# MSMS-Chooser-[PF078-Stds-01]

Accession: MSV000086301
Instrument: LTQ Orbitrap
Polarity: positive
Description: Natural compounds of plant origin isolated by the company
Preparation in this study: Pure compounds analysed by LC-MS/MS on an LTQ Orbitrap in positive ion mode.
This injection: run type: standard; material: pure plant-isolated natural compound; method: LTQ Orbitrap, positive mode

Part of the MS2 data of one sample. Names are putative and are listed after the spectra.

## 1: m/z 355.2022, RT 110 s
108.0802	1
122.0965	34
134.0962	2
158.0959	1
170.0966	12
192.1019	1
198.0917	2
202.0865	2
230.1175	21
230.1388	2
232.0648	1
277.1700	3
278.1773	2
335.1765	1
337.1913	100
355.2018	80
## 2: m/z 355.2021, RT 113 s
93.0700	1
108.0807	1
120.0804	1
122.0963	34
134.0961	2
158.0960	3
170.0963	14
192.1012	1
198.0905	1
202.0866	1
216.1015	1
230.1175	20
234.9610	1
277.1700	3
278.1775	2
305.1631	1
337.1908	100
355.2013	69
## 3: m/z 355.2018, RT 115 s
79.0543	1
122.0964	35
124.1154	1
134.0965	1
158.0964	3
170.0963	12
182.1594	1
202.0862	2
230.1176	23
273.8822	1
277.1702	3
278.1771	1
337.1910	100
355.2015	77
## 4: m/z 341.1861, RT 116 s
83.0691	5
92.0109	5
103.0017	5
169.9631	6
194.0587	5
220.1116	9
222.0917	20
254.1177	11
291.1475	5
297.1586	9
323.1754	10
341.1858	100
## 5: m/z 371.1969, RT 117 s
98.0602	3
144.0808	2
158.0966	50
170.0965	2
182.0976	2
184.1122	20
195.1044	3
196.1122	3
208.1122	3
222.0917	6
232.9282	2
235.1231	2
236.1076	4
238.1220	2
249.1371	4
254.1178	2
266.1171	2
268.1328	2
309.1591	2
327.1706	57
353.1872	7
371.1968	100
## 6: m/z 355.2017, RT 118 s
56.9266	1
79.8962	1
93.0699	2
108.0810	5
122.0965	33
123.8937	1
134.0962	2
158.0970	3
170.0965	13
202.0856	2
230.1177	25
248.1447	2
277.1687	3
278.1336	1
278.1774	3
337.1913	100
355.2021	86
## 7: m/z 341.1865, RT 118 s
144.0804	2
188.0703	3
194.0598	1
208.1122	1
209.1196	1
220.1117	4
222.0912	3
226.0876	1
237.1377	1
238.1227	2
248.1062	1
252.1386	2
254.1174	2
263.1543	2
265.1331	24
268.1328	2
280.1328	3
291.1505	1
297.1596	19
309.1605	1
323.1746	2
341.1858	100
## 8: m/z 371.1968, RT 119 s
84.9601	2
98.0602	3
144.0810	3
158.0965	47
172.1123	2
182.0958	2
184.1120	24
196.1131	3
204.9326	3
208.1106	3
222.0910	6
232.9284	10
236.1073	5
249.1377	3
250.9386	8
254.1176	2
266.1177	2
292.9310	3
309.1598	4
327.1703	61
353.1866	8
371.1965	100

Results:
1 (355.2022): Composition C21H27N2O3+; not identified further.
2 (355.2021): Composition C21H27N2O3+; not identified further.
3 (355.2018): Composition C21H27N2O3+; not identified further.
4 (341.1861): Tentative composition C20H25N2O3+.
5 (371.1969): Fragments: 353.1872 C21H25N2O3+, 327.1706 C19H23N2O3+, 236.1076 C16H14NO+, 222.0917 C15H12NO+, 184.1122 C13H14N+, 158.0966 C11H12N+. Likely formula C21H26N2O4 ([M+H]+, ion C21H27N2O4+).
6 (355.2017): Fragment formulas: 337.1913 C21H25N2O2+, 230.1177 C14H16NO2+, 170.0965 C12H12N+, 122.0965 C8H12N+. Composition C21H27N2O3+; not identified further.
7 (341.1865): Composition C20H25N2O3+; not identified further.
8 (371.1968): Peaks explained: 327.1703 C19H23N2O3+, 184.1120 C13H14N+, 158.0965 C11H12N+. Likely formula C21H26N2O4 ([M+H]+, ion C21H27N2O4+).
